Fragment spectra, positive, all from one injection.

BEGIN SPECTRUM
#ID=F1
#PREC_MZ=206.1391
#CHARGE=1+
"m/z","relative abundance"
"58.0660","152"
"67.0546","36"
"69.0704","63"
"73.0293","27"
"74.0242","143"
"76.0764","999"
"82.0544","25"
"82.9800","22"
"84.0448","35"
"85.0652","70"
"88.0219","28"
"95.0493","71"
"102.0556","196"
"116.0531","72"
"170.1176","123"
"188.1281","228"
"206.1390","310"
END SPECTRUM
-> [M+H]+ of Dexpanthenol (C9H19NO4); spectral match. C(=O)(NCCCO)C(O)C(C)(C)CO. Belongs to Lipids and lipid-like molecules / Fatty Acyls. Observed at 101 s.
Peak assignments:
58.0660: C3H8N+
67.0546: C5H7+
69.0704: C5H9+
74.0242: C2H4NO2+
76.0764: C3H10NO+
84.0448: C4H6NO+
85.0652: C5H9O+
95.0493: C6H7O+
102.0556: C4H8NO2+ (*C(=O)NCCCO)
170.1176: C9H16NO2+ (loss of 2 H2O)
188.1281: C9H18NO3+ (loss of H2O)
206.1390: precursor

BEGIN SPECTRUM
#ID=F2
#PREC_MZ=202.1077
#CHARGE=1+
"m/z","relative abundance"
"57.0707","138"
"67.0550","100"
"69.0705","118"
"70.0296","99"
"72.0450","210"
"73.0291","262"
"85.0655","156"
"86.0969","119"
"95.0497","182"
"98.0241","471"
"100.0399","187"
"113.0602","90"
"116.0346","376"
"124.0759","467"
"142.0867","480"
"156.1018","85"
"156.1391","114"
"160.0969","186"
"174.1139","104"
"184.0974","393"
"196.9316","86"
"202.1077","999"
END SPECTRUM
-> Ion formula C9H16NO4+; adduct and structure open. Class: Organooxygen compounds. Confidence 1.00. Observed at 102 s.
Peak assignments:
57.0707: C4H9+
67.0550: C5H7+
69.0705: C5H9+
70.0296: C3H4NO+
72.0450: C3H6NO+
73.0291: C3H5O2+
85.0655: C5H9O+
86.0969: C5H12N+
95.0497: C6H7O+
98.0241: C4H4NO2+
100.0399: C4H6NO2+
113.0602: C6H9O2+ (loss of C3H7NO2)
116.0346: C4H6NO3+ (loss of C5H10O)
124.0759: C7H10NO+ (loss of C2H6O3)
142.0867: C7H12NO2+ (loss of C2H4O2)
156.1018: C8H14NO2+ (loss of CH2O2)
160.0969: C7H14NO3+ (loss of C2H2O)
174.1139: C8H16NO3+ (loss of CO)
184.0974: C9H14NO3+ (loss of H2O)
202.1077: precursor

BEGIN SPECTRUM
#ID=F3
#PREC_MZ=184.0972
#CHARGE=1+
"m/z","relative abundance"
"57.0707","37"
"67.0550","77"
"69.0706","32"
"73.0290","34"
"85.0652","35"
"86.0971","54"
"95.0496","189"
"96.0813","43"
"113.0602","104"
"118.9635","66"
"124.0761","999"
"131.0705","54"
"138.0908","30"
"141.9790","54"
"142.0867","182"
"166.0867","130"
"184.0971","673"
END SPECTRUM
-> Ion formula C9H14NO3+; adduct and structure open. Confidence 1.00. Observed at 103 s.
Peak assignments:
67.0550: C5H7+
86.0971: C5H12N+ (loss of C4H2O3)
95.0496: C6H7O+ (loss of C3H7NO2)
96.0813: C6H10N+ (loss of C3H4O3)
113.0602: C6H9O2+ (loss of C3H5NO)
124.0761: C7H10NO+ (loss of C2H4O2)
131.0705: C6H11O3+ (loss of C3H3N)
142.0867: C7H12NO2+ (loss of C2H2O)
166.0867: C9H12NO2+ (loss of H2O)
184.0971: precursor

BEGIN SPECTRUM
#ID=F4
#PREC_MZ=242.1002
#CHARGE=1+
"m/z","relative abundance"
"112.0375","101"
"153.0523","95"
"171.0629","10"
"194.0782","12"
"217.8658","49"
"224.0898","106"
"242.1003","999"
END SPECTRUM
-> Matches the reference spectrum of pantothenic acid. Formula C9H17NO5, ion [M+Na]+, structure CC(C)(CO)C(O)C(=O)NCCC(=O)O. Compound class: Organooxygen compounds. Observed at 104 s.
Peak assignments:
112.0375: C3H7NNaO2+
153.0523: C6H10NaO3+ (loss of C3H7NO2)
171.0629: C6H12NaO4+ (loss of C3H5NO)
224.0898: C9H15NNaO4+ (loss of H2O)
242.1003: precursor

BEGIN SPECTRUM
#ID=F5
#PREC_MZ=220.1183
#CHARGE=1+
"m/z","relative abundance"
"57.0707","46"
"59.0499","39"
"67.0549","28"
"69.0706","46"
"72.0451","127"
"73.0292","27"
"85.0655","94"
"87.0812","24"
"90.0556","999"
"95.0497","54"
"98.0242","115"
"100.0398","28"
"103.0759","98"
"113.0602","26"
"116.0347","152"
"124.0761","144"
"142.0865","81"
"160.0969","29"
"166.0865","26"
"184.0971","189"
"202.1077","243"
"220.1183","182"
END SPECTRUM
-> Level 2: pantothenic acid | C9H17NO5 | [M+H]+ | CC(C)(CO)C(O)C(=O)NCCC(=O)O. Class: Organic oxygen compounds > Organooxygen compounds. Observed at 107 s.
Peak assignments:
57.0707: C4H9+
59.0499: C3H7O+
67.0549: C5H7+
69.0706: C5H9+
72.0451: C3H6NO+
73.0292: C3H5O2+
85.0655: C5H9O+
87.0812: C5H11O+
90.0556: C3H8NO2+
95.0497: C6H7O+
98.0242: C4H4NO2+
100.0398: C4H6NO2+
103.0759: C5H11O2+ (*C(O)C(C)(C)CO)
113.0602: C6H9O2+
116.0347: C4H6NO3+ (*C(=O)NCCC(=O)O)
124.0761: C7H10NO+ (loss of C2H8O4)
142.0865: C7H12NO2+ (loss of C2H6O3)
160.0969: C7H14NO3+ (*CNC(=O)C(O)C(C)(C)CO)
166.0865: C9H12NO2+ (loss of 3 H2O)
184.0971: C9H14NO3+ (loss of 2 H2O)
202.1077: C9H16NO4+ (loss of H2O)
220.1183: precursor

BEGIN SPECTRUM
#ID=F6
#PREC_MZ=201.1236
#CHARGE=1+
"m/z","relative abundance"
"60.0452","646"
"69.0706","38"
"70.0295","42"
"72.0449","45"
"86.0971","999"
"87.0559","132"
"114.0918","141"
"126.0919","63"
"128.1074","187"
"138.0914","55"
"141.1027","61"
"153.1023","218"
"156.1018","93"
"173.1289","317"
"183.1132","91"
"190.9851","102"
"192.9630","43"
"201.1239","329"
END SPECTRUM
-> Ion C9H17N2O3+, likely [M+H]+ of C9H16N2O3; structure open. Class: Carboxylic acids and derivatives. Confidence 0.90. Observed at 108 s.
Peak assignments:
60.0452: C2H6NO+
70.0295: C3H4NO+
72.0449: C3H6NO+
86.0971: C5H12N+
87.0559: C3H7N2O+
114.0918: C6H12NO+ (loss of C3H5NO2)
126.0919: C7H12NO+ (loss of C2H5NO2)
128.1074: C7H14NO+ (loss of C2H3NO2)
138.0914: C8H12NO+ (loss of CH5NO2)
141.1027: C7H13N2O+ (loss of C2H4O2)
153.1023: C8H13N2O+ (loss of CH4O2)
156.1018: C8H14NO2+ (loss of CH3NO)
173.1289: C8H17N2O2+ (loss of CO)
183.1132: C9H15N2O2+ (loss of H2O)
201.1239: precursor
Ranked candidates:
30% CC(C)CC1N=C(O)C(CO)N=C1O as [M+H]+
14% Cyclo-(Ile-Ser), CCC(C)C1NC(=O)C(CO)NC1=O as [M+H]+
5% Serylleucine, CC(C)CC(NC(=O)C(N)CO)C(=O)O as [M+H-H2O]+
51% something else

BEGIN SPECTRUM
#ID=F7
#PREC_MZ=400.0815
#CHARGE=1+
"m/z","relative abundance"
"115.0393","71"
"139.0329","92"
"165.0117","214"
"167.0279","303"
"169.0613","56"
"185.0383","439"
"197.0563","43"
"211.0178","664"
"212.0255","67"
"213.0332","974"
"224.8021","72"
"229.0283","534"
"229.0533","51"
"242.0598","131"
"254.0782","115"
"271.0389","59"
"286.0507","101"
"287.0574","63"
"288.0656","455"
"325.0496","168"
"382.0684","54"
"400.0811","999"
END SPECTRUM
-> Formula only (level 4): C15H17N3O8S, [M+H]+. Observed at 111 s.
Peak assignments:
115.0393: C5H7O3+
139.0329: C6H7N2S+
165.0117: C7H5N2OS+
167.0279: C7H7N2OS+
169.0613: C7H9N2O3+
197.0563: C8H9N2O4+
211.0178: C8H7N2O3S+
213.0332: C8H9N2O3S+
229.0283: C8H9N2O4S+
229.0533: C10H13O4S+
242.0598: C9H12N3O3S+
254.0782: C10H12N3O5+
271.0389: C10H11N2O5S+
286.0507: C10H12N3O5S+
288.0656: C10H14N3O5S+
325.0496: C13H13N2O6S+ (loss of C2H5NO2)
400.0811: precursor

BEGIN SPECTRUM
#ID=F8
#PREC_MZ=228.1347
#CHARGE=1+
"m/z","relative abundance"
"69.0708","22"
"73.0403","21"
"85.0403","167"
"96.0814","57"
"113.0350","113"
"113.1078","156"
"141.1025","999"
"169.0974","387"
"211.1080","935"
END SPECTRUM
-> Ion C10H18N3O3+, likely [M+H]+ of C10H17N3O3; structure open. Class: Carboxylic acids and derivatives. Confidence 0.90. Observed at 115 s.
Peak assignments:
85.0403: C3H5N2O+
96.0814: C6H10N+
113.0350: C4H5N2O2+
113.1078: C6H13N2+
141.1025: C7H13N2O+ (loss of C3H5NO2)
169.0974: C8H13N2O2+ (loss of C2H5NO)
211.1080: C10H15N2O3+ (loss of NH3)
Ranked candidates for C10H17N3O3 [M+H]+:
39% Cordycedipeptide A, CCC(C)C1NC(=O)C(CC(N)=O)NC1=O
20% CC(C)CC1NC(=O)C(CC(N)=O)NC1=O
41% something else

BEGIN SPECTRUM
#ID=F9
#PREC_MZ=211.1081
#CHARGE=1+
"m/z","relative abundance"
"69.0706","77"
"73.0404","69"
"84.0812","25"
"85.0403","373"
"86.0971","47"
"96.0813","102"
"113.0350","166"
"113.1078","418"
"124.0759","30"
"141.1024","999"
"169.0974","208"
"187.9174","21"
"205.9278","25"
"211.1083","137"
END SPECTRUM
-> Ion formula C10H15N2O3+; adduct and structure open. Class: Carboxylic acids and derivatives. Confidence 0.94. Observed at 115 s.
Peak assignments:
69.0706: C5H9+
73.0404: C2H5N2O+
85.0403: C3H5N2O+
86.0971: C5H12N+
96.0813: C6H10N+
113.0350: C4H5N2O2+ (loss of C6H10O)
113.1078: C6H13N2+ (loss of C4H2O3)
141.1024: C7H13N2O+ (loss of C3H2O2)
169.0974: C8H13N2O2+ (loss of C2H2O)
211.1083: precursor

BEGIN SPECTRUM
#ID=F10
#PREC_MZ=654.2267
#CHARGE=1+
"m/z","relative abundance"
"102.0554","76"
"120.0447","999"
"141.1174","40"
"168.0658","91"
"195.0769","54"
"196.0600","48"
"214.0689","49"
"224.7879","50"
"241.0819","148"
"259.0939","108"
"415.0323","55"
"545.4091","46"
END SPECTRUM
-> Ion C27H36N5O14+, likely [M+H]+ of C27H35N5O14; structure open. Confidence 0.92. Observed at 116 s.
Peak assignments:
102.0554: C4H8NO2+
120.0447: C7H6NO+
168.0658: C8H10NO3+
195.0769: C9H11N2O3+
241.0819: C10H13N2O5+
259.0939: C10H15N2O6+
Ranked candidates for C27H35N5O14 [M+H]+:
22% Nc1ccc(C(=O)NC(CCC(=O)NC(CCC(=O)NC(CCC(=O)NC(CCC(=O)O)C(=O)O)C(=O)O)C(=O)O)C(=O)O)cc1 (in silico)
78% something else

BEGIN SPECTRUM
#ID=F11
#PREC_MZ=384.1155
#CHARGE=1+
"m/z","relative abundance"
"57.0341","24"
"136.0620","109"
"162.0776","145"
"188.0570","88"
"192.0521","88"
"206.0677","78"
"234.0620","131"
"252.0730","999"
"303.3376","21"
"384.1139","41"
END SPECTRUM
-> [M+H]+, C14H17N5O8, O=C(O)CC(Nc1ncnc2c1ncn2C1OC(CO)C(O)C1O)C(=O)O, S-N6-succinyladenosine [level 2]. Observed at 116 s.
Peak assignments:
57.0341: C3H5O+
136.0620: C5H6N5+ protonated adenine
188.0570: C8H6N5O+
192.0521: C7H6N5O2+
206.0677: C8H8N5O2+
252.0730: C9H10N5O4+ (*n1cnc2c(NC(CC(=O)O)C(=O)O)ncnc21)
384.1139: precursor

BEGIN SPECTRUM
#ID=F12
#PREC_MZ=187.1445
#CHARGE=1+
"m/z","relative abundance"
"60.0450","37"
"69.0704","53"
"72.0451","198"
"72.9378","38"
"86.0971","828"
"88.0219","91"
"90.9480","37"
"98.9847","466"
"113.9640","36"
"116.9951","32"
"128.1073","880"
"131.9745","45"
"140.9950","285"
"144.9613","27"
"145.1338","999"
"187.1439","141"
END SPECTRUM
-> Tentative: N-(5-acetamidopentyl)acetamide (C9H18N2O2, [M+H]+), CC(=O)NCCCCCNC(C)=O, or a close isomer. Observed at 120 s.
Peak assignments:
60.0450: C2H6NO+
69.0704: C5H9+
72.0451: C3H6NO+
86.0971: C5H12N+
128.1073: C7H14NO+ (loss of C2H5NO)
145.1338: C7H17N2O+ (loss of C2H2O)
187.1439: precursor

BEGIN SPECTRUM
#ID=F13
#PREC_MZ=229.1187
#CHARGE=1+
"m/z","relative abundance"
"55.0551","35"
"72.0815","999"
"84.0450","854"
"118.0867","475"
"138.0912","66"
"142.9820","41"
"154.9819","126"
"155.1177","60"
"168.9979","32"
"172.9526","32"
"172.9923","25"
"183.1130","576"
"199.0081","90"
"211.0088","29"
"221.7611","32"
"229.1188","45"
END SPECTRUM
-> Ion formula C10H17N2O4+; adduct and structure open. Class: Carboxylic acids and derivatives. Confidence 1.00. Observed at 143 s.
Peak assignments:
72.0815: C4H10N+
84.0450: C4H6NO+
118.0867: C5H12NO2+
138.0912: C8H12NO+ (loss of C2H5NO3)
155.1177: C8H15N2O+ (loss of C2H2O3)
183.1130: C9H15N2O2+ (loss of CH2O2)
229.1188: precursor
Ranked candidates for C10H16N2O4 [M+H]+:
29% Pyroglutamylvaline, CC(C)C(NC(=O)C1CCC(=O)N1)C(=O)O
7% 3-(3,6-dioxo-5-propan-2-ylpiperazin-2-yl)propanoic acid, CC(C)C1NC(=O)C(CCC(=O)O)NC1=O
64% something else

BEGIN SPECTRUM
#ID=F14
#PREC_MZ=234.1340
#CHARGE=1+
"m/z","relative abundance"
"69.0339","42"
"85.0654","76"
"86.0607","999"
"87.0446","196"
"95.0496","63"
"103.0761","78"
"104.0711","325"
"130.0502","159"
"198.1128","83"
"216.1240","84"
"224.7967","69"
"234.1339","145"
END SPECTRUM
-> C10H19NO5, seen as [M+H]+. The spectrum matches Hopantenic acid, CC(C)(CO)C(O)C(=O)NCCCC(=O)O (MSI level 2). Observed at 143 s.
Peak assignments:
69.0339: C4H5O+
85.0654: C5H9O+
86.0607: C4H8NO+
87.0446: C4H7O2+ (*CCCC(=O)O)
95.0496: C6H7O+
103.0761: C5H11O2+ (*C(O)C(C)(C)CO)
104.0711: C4H10NO2+ (*NCCCC(=O)O)
130.0502: C5H8NO3+ (*C(=O)NCCCC(=O)O)
198.1128: C10H16NO3+ (loss of 2 H2O)
216.1240: C10H18NO4+ (loss of H2O)
234.1339: precursor

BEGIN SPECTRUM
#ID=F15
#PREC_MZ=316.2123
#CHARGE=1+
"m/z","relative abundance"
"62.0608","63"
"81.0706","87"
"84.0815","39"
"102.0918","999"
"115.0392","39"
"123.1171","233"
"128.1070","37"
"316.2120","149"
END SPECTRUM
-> Ion C16H30NO5+, likely [M+H]+ of C16H29NO5; structure open. Class: Fatty Acyls. Confidence 0.91. Observed at 164 s.
Peak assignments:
62.0608: C2H8NO+
81.0706: C6H9+
102.0918: C5H12NO+
123.1171: C9H15+
316.2120: precursor
Ranked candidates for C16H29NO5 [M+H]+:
11% COC(=O)CCC(=O)OCCN1C(C)(C)CC(O)CC1(C)C
3% CC1(C)CC(OC(=O)CCCC(=O)O)CC(C)(C)N1CCO (in silico)
3% COC(=O)CCC(=O)OC1CC(C)(C)N(CCO)C(C)(C)C1 (in silico)
83% something else

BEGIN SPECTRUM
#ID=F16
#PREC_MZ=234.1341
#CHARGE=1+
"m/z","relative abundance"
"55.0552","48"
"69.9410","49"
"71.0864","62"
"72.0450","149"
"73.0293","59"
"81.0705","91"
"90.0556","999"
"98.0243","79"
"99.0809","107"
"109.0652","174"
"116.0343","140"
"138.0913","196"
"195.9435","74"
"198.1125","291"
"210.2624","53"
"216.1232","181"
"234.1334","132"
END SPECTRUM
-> Ion C10H20NO5+, likely [M+H]+ of C10H19NO5; structure open. Confidence 0.99. Observed at 173 s.
Peak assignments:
55.0552: C4H7+
71.0864: C5H11+
72.0450: C3H6NO+
73.0293: C3H5O2+
81.0705: C6H9+
90.0556: C3H8NO2+
98.0243: C4H4NO2+
99.0809: C6H11O+
109.0652: C7H9O+
116.0343: C4H6NO3+
138.0913: C8H12NO+ (loss of C2H8O4)
198.1125: C10H16NO3+ (loss of 2 H2O)
216.1232: C10H18NO4+ (loss of H2O)
234.1334: precursor
Ranked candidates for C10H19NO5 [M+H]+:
20% CC(O)C(C)(C)C(O)C(=O)NCCC(=O)O
10% CCC(C)(CO)C(O)C(=O)NCCC(=O)O (in silico)
3% CC(C)(CCO)C(O)C(=O)NCCC(=O)O
67% something else

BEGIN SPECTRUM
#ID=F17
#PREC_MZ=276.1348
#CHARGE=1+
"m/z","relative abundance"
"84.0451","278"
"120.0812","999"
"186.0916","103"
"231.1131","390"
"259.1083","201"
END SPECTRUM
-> Ion formula C14H18N3O3+; adduct and structure open. Confidence 1.00. Observed at 178 s.
Peak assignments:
84.0451: C4H6NO+
120.0812: C8H10N+
186.0916: C12H12NO+ (loss of C2H6N2O2)
231.1131: C13H15N2O2+ (loss of CH3NO)
259.1083: C14H15N2O3+ (loss of NH3)
Ranked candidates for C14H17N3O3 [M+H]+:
30% Cyclo(S-Phe-S-Gln), NC(=O)CCC1NC(=O)C(Cc2ccccc2)NC1=O
70% something else

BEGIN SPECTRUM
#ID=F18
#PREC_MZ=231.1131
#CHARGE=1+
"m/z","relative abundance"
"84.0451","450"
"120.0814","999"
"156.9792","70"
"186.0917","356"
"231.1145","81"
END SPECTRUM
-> Ion formula C13H15N2O2+; adduct and structure open. Confidence 0.99. Observed at 179 s.
Peak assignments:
84.0451: C4H6NO+
120.0814: C8H10N+
186.0917: C12H12NO+ (loss of CH3NO)
231.1145: precursor

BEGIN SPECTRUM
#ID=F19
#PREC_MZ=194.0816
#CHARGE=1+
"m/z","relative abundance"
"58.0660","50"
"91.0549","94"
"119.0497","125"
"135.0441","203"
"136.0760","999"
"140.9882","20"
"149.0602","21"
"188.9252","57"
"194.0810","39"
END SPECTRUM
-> Ion formula C10H12NO3+; adduct and structure open. Confidence 1.00. Observed at 180 s.
Peak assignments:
58.0660: C3H8N+
91.0549: C7H7+
119.0497: C8H7O+ (loss of C2H5NO2)
135.0441: C8H7O2+ (loss of C2H5NO)
136.0760: C8H10NO+ (loss of C2H2O2)
194.0810: precursor
Ranked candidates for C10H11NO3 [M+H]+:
13% O=C(CO)NC=Cc1ccc(O)cc1 (in silico)
87% something else

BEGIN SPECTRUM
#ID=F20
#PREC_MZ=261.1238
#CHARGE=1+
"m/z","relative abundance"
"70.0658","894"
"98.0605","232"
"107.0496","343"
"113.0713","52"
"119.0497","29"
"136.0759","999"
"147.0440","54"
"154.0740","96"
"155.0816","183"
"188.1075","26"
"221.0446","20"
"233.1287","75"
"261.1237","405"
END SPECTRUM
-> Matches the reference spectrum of cyclo(tyrosyl-prolyl). Formula C14H16N2O3, ion [M+H]+, structure O=C1C(Cc2ccc(O)cc2)N=C(O)C2CCCN12. Observed at 209 s.
Peak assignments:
70.0658: C4H8N+ pyrrolinium (proline/pyrrolidine immonium)
98.0605: C5H8NO+
107.0496: C7H7O+ hydroxybenzyl
113.0713: C5H9N2O+
119.0497: C8H7O+
136.0759: C8H10NO+ tyrosine immonium
147.0440: C9H7O2+
155.0816: C7H11N2O2+ (*C1N=C(O)C2CCCN2C1=O)
188.1075: C12H14NO+ (loss of C2H3NO2)
233.1287: C13H17N2O2+ (loss of CO)
261.1237: precursor

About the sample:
Organism or sample type: Escherichia coli
Instrument: Q Exactive HF
Study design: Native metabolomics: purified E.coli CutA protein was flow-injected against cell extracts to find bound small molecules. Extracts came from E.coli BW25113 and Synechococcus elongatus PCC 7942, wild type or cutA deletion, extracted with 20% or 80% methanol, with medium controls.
Genotype: cutA knockout
Extract: 80% methanol
Treatment: CutA protein flow injection
Data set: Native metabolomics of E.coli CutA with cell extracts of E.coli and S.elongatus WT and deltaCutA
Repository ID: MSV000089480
